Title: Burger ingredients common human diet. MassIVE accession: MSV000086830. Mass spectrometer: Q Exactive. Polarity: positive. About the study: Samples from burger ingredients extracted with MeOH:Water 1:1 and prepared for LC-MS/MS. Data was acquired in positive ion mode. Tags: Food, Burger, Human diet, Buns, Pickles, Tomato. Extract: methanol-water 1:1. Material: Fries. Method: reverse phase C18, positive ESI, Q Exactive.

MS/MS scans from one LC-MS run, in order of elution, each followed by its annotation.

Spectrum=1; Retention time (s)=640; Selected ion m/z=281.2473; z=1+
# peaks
95.086/100 (C7H11+)
281.247/74 (C18H33O2+ precursor)
81.070/74 (C6H9+)
109.101/73 (C8H13+)
83.086/43 (C6H11+)
107.086/37 (C8H11+)
135.081/33 (C9H11O+)
67.055/29 (C5H7+)
97.101/29 (C7H13+)
123.117/28 (C9H15+)
85.065/25 (C5H9O+)
69.070/24 (C5H9+)
163.148/18 (C12H19+)
71.050/17 (C4H7O+)
121.101/17 (C9H13+)
263.237/17 (C18H31O+ loss of H2O)
135.117/16 (C10H15+)
245.226/16 (C18H29+ loss of 2 H2O)
149.133/16 (C11H17+)
93.070/16 (C7H9+)
243.196/15
55.055/15 (C4H7+)
ID: Ion formula C18H33O2+; adduct and structure open. Likely class: Fatty Acyls. Possibly formed in the source.

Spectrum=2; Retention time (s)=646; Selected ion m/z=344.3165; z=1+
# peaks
281.248/100 (C18H33O2+ loss of C2H9NO)
95.086/15 (C7H11+)
74.097/15
99.092/15
245.226/15 (C18H29+ loss of C2H13NO3)
226.216/12 (C14H28NO+)
299.269/10
100.076/10
81.070/8 (C6H9+)
263.237/8 (C18H31O+ loss of C2H11NO2)
109.101/8 (C8H13+)
83.086/7 (C6H11+)
133.102/6 (C10H13+)
149.132/6 (C11H17+)
57.071/6 (C4H9+)
121.102/6 (C9H13+)
193.922/5
123.117/5 (C9H15+)
147.117/5 (C11H15+)
163.148/5 (C12H19+)
127.112/4 (C8H15O+)
ID: Ion formula C20H42NO3+; adduct and structure open. Likely class: Fatty Acyls.

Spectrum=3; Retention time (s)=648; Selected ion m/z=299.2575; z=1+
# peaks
95.086/100 (C7H11+)
81.070/98 (C6H9+)
83.086/67 (C6H11+)
69.070/61 (C5H9+)
57.070/61 (C4H9+)
71.086/59 (C5H11+)
97.101/58 (C7H13+)
109.101/56 (C8H13+)
245.227/46 (C18H29+ loss of 3 H2O)
67.055/43 (C5H7+)
121.101/36 (C9H13+)
123.117/33 (C9H15+)
111.117/31 (C8H15+)
263.203/30
155.144/29 (C10H19O+)
263.236/27 (C18H31O+ loss of 2 H2O)
133.101/27 (C10H13+)
107.086/26 (C8H11+)
135.117/25 (C10H15+)
281.247/25 (C18H33O2+ loss of H2O)
161.133/25 (C12H17+)
55.055/25 (C4H7+)
ID: Ion formula C18H35O3+; adduct and structure open.

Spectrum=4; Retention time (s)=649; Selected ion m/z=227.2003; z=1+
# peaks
69.070/100 (C5H9+)
191.180/94 (C14H23+ loss of 2 H2O)
95.086/72 (C7H11+)
135.117/68
121.101/62 (C9H13+)
57.070/62 (C4H9+)
83.086/58 (C6H11+)
81.070/53 (C6H9+)
97.101/48 (C7H13+)
209.190/44 (C14H25O+ loss of H2O)
71.086/43 (C5H11+)
109.101/42 (C8H13+)
149.133/37 (C11H17+ loss of C3H10O2)
107.086/36 (C8H11+)
97.065/33 (C6H9O+)
93.070/31 (C7H9+)
55.055/31 (C4H7+)
125.096/30 (C8H13O+)
111.081/30 (C7H11O+)
85.101/28 (C6H13+)
139.112/28 (C9H15O+ loss of C5H12O)
111.117/23 (C8H15+)
ID: Ion formula C14H27O2+; adduct and structure open.

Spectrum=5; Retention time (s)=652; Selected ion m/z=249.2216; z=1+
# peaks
249.222/100 (C17H29O+ precursor)
95.085/34 (C7H11+)
81.070/30 (C6H9+)
109.101/25 (C8H13+)
231.211/24 (C17H27+ loss of H2O)
67.055/18 (C5H7+)
123.117/15 (C9H15+)
193.160/13
179.144/12 (C12H19O+ loss of C5H10)
191.180/9 (C14H23+ loss of C3H6O)
69.070/9 (C5H9+)
107.086/8 (C8H11+)
83.086/8 (C6H11+)
97.102/8 (C7H13+)
161.133/7 (C12H17+ loss of C5H12O)
133.101/6 (C10H13+)
137.133/6 (C10H17+)
185.101/6
95.049/5 (C6H7O+)
55.055/5 (C4H7+)
89.978/5
163.149/5 (C12H19+ loss of C5H10O)
ID: Ion formula C17H29O+; adduct and structure open.

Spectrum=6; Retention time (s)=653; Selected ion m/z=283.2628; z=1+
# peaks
95.086/100 (C7H11+)
135.117/79 (C10H15+)
81.070/73 (C6H9+)
247.242/73 (C18H31+ loss of 2 H2O)
109.101/62 (C8H13+)
69.070/47 (C5H9+)
83.086/43 (C6H11+)
149.133/38 (C11H17+)
121.101/37 (C9H13+)
67.055/36 (C5H7+)
283.263/30 (C18H35O2+ precursor)
93.070/29 (C7H9+)
107.086/27 (C8H11+)
265.253/26 (C18H33O+ loss of H2O)
97.101/25 (C7H13+)
123.117/24 (C9H15+)
55.055/18 (C4H7+)
57.070/18 (C4H9+)
71.086/16 (C5H11+)
79.054/14 (C6H7+)
151.148/13 (C11H19+)
71.050/12 (C4H7O+)
ID: Likely formula C18H34O2 ([M+H]+, ion C18H35O2+).

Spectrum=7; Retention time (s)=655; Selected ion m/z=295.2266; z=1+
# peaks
277.217/100 (C18H29O2+ loss of H2O)
295.227/35 (C18H31O3+ precursor)
81.070/29 (C6H9+)
249.221/25 (C17H29O+ loss of CH2O2)
95.085/23 (C7H11+)
107.086/15 (C8H11+)
109.101/15 (C8H13+)
93.070/15 (C7H9+)
69.070/14 (C5H9+)
71.086/14 (C5H11+)
67.055/14 (C5H7+)
121.101/13 (C9H13+)
259.206/13 (C18H27O+ loss of 2 H2O)
83.086/12 (C6H11+)
135.116/12 (C10H15+)
57.070/12 (C4H9+)
119.086/11 (C9H11+)
231.211/11 (C17H27+ loss of CH2O2 + H2O)
253.217/11 (C16H29O2+ loss of C2H2O)
161.133/10 (C12H17+)
241.195/10 (C18H25+ loss of 3 H2O)
79.055/9 (C6H7+)
ID: Likely formula C18H30O3 ([M+H]+, ion C18H31O3+).

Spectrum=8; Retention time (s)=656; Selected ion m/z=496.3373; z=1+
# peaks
184.073/100 (C5H15NO4P+)
104.107/95 (C5H14NO+)
86.097/19 (C5H12N+)
496.341/16 (C24H51NO7P+ precursor)
60.081/8 (C3H10N+)
125.000/8 (C2H6O4P+)
478.329/6 (C24H49NO6P+ loss of H2O)
ID: Level 3: LPC 16:0 | C24H50NO7P | [M+H]+.

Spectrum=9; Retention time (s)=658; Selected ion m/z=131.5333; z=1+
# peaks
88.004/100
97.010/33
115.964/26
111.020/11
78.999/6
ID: No annotation.

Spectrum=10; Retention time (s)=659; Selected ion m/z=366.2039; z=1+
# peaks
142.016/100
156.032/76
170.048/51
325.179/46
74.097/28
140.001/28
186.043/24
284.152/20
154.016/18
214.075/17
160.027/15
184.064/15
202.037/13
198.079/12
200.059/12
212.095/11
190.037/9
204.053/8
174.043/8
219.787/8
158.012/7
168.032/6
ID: No annotation.

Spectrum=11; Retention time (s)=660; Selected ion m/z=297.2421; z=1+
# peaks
279.232/100 (C18H31O2+ loss of H2O)
95.086/32 (C7H11+)
109.101/20 (C8H13+)
57.070/19 (C4H9+)
169.159/18 (C11H21O+)
81.070/18 (C6H9+)
121.101/18 (C9H13+)
135.117/14 (C10H15+)
71.050/13 (C4H7O+)
93.070/12 (C7H9+)
69.070/11 (C5H9+)
85.065/11 (C5H9O+)
107.086/11 (C8H11+)
261.221/11 (C18H29O+ loss of 2 H2O)
83.086/10 (C6H11+)
67.055/10 (C5H7+)
123.117/8 (C9H15+)
97.065/8 (C6H9O+)
197.154/8 (C12H21O2+)
113.060/8 (C6H9O2+)
71.086/7 (C5H11+)
99.081/6 (C6H11O+)
ID: Ion formula C18H33O3+; adduct and structure open.

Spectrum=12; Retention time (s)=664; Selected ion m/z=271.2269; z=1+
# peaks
271.227/100 (C16H31O3+ precursor)
95.086/59 (C7H11+)
69.070/55 (C5H9+)
81.070/50 (C6H9+)
97.101/47 (C7H13+)
57.070/43 (C4H9+)
83.086/41 (C6H11+)
109.101/37 (C8H13+)
217.196/34
85.065/31 (C5H9O+)
123.117/29 (C9H15+)
111.117/27 (C8H15+)
67.055/24 (C5H7+)
71.050/24 (C4H7O+)
135.117/24 (C10H15+)
121.101/21 (C9H13+)
235.206/20 (C16H27O+ loss of 2 H2O)
137.133/18 (C10H17+)
55.055/17 (C4H7+)
147.117/16
253.217/15 (C16H29O2+ loss of H2O)
207.211/15
ID: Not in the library, but it fragments like FA 16:1 offset by +15.9949 = +O. That gives C16H30O3 ([M+H]+). Probably an extra oxygen (hydroxylated or oxidized form); the site is not known. The link is tentative.

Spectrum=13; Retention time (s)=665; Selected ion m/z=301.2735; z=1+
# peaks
95.086/100 (C7H11+)
81.070/86 (C6H9+)
109.101/60 (C8H13+)
283.263/58 (C18H35O2+ loss of H2O)
67.055/48 (C5H7+)
83.086/42 (C6H11+)
57.070/35 (C4H9+)
97.101/34 (C7H13+)
69.070/32 (C5H9+)
135.117/32 (C10H15+)
121.101/31 (C9H13+)
247.243/30 (C18H31+ loss of 3 H2O)
71.086/28 (C5H11+)
123.117/26 (C9H15+)
149.133/21 (C11H17+)
85.065/20 (C5H9O+)
55.055/19 (C4H7+)
111.117/19 (C8H15+)
141.128/19
107.086/18 (C8H11+)
265.253/18 (C18H33O+ loss of 2 H2O)
93.070/14 (C7H9+)
ID: Level 3: related to MG 18:1, with -C3H4O (-56.0262 Da). Formula C18H36O3, [M+H]+. The link is tentative.

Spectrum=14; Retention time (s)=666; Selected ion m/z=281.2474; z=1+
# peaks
99.044/100 (C5H7O2+)
81.070/77 (C6H9+)
95.086/72 (C7H11+)
71.086/47 (C5H11+)
281.248/43 (C18H33O2+ precursor)
57.070/42 (C4H9+)
263.237/39 (C18H31O+ loss of H2O)
121.101/37 (C9H13+)
85.065/37 (C5H9O+)
155.143/36 (C10H19O+)
223.206/36 (C15H27O+ loss of C3H6O)
111.081/35 (C7H11O+)
245.227/34 (C18H29+ loss of 2 H2O)
205.195/32 (C15H25+ loss of C3H8O2)
109.101/32 (C8H13+)
69.070/28 (C5H9+)
85.101/27 (C6H13+)
93.070/26 (C7H9+)
135.117/26 (C10H15+)
67.055/26 (C5H7+)
107.086/25 (C8H11+)
71.050/23 (C4H7O+)
ID: Ion formula C18H33O2+; adduct and structure open.
Ranked candidates for C18H32O2 [M+H]+: octadec-9-ene-2,5-dione, CCCCCCCCC=CCCCC(=O)CCC(C)=O 0.06; not listed 0.94

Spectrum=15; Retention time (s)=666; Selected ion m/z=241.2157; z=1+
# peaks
69.070/100 (C5H9+)
205.195/81 (C15H25+ loss of 2 H2O)
57.070/77 (C4H9+)
83.086/73 (C6H11+)
135.117/72
95.086/68 (C7H11+)
97.101/57 (C7H13+)
121.101/56 (C9H13+)
81.070/54 (C6H9+)
200.201/52
149.133/50
109.101/46 (C8H13+)
71.086/40 (C5H11+)
55.055/35 (C4H7+)
223.206/34 (C15H27O+ loss of H2O)
107.086/34 (C8H11+)
123.117/30 (C9H15+)
97.065/29 (C6H9O+)
93.070/28 (C7H9+)
85.101/27 (C6H13+)
139.112/26 (C9H15O+)
111.117/24 (C8H15+)
ID: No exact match. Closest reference: 16-hydroxypalmitic acid, O=C(O)CCCCCCCCCCCCCCCO ([M+H-H2O]+ 255.2319), shifted by -14.0157 (-CH2). Ion formula C15H29O2+.

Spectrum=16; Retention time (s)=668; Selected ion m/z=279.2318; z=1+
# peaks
279.232/100 (C18H31O2+ precursor)
95.086/23 (C7H11+)
81.070/20 (C6H9+)
261.221/15 (C18H29O+ loss of H2O)
93.070/14 (C7H9+)
109.101/13 (C8H13+)
107.086/11 (C8H11+)
57.070/10 (C4H9+)
121.101/10 (C9H13+)
67.055/10 (C5H7+)
97.065/9 (C6H9O+)
135.116/8 (C10H15+)
123.080/8 (C8H11O+)
243.210/7 (C18H27+ loss of 2 H2O)
149.096/7 (C10H13O+)
71.049/7 (C4H7O+)
105.070/7 (C8H9+)
133.101/7 (C10H13+)
69.070/6 (C5H9+)
57.034/6 (C3H5O+)
79.055/6 (C6H7+)
83.086/6 (C6H11+)
ID: Ion formula C18H31O2+; adduct and structure open. Likely class: Fatty Acyls.

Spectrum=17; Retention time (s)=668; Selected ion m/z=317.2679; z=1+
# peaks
95.086/100 (C7H11+)
239.237/58 (C16H31O+ loss of C2H6O3)
109.101/57 (C8H13+)
81.070/50 (C6H9+)
83.086/48 (C6H11+)
97.101/37 (C7H13+)
221.226/33 (C16H29+ loss of C2H8O4)
123.117/32 (C9H15+)
69.070/25 (C5H9+)
67.055/23 (C5H7+)
137.133/19 (C10H17+)
111.117/16 (C8H15+)
125.133/14 (C9H17+)
57.071/13 (C4H9+)
151.148/9 (C11H19+)
55.055/8 (C4H7+)
165.164/8 (C12H21+)
245.227/7 (C18H29+ loss of H8O4)
133.101/6 (C10H13+)
119.086/6 (C9H11+)
71.086/5 (C5H11+)
93.070/5 (C7H9+)
ID: Likely formula C18H36O4 ([M+H]+, ion C18H37O4+). Likely class: Fatty Acyls.
Ranked candidates for C18H36O4 [M+H]+: 2,4-dihydroxyhexadecyl acetate, CCCCCCCCCCCCC(O)CC(O)COC(C)=O 0.15; not listed 0.85

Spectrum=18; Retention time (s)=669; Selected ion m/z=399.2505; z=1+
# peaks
199.073/100 (C6H16O5P+)
57.070/58 (C4H9+ from *CCCC)
299.162/39 (C12H28O6P+ from *OP(=O)(OCCOCCCC)OCCOCCCC)
101.096/37 (C6H13O+ from *CCOCCCC)
83.086/33 (C6H11+)
55.055/26 (C4H7+)
143.011/17 (C2H8O5P+)
98.984/14 (H4O4P+)
119.086/8 (C9H11+)
399.250/5 (C18H40O7P+ precursor)
59.050/5 (C3H7O+)
125.000/5 (C2H6O4P+)
278.773/4
ID: Tri(butoxyethyl)phosphate, CCCCOCCOP(=O)(OCCOCCCC)OCCOCCCC; C18H39O7P, [M+H]+. No standard was run. Likely class: Organic phosphoric acids and derivatives.
Ranked candidates for C18H39O7P [M+H]+: Tri(butoxyethyl)phosphate, CCCCOCCOP(=O)(OCCOCCCC)OCCOCCCC 0.97; not listed 0.03

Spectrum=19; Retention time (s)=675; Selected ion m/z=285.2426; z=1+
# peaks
95.086/100 (C7H11+)
109.101/60 (C8H13+)
81.070/58 (C6H9+)
83.086/50 (C6H11+)
97.101/38 (C7H13+)
69.070/36 (C5H9+)
67.055/35 (C5H7+)
123.117/27 (C9H15+)
285.243/22 (C17H33O3+ precursor)
249.222/19 (C17H29O+ loss of 2 H2O)
135.117/17 (C10H15+)
111.117/17 (C8H15+)
55.055/16 (C4H7+)
57.070/14 (C4H9+)
137.133/13 (C10H17+)
231.212/12
71.050/12 (C4H7O+)
149.133/11 (C11H17+)
267.233/9 (C17H31O2+ loss of H2O)
71.086/8 (C5H11+)
221.228/8
151.149/6 (C11H19+)
ID: Level 3: related to FA 16:1, with +CH2O (+30.0106 Da). So [M+H]+ of C17H32O3. The link is tentative.

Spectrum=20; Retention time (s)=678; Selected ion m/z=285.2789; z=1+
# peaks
95.086/100 (C7H11+)
81.070/72 (C6H9+)
109.101/54 (C8H13+)
67.055/43 (C5H7+)
97.101/43 (C7H13+)
83.086/39 (C6H11+)
69.070/32 (C5H9+)
123.117/23 (C9H15+)
55.055/18 (C4H7+)
111.117/15 (C8H15+)
57.070/13 (C4H9+)
137.132/10 (C10H17+)
71.050/9 (C4H7O+)
71.086/9 (C5H11+)
85.101/7 (C6H13+)
85.065/6 (C5H9O+)
ID: Ion formula C18H37O2+; adduct and structure open. Likely class: Fatty Acyls.
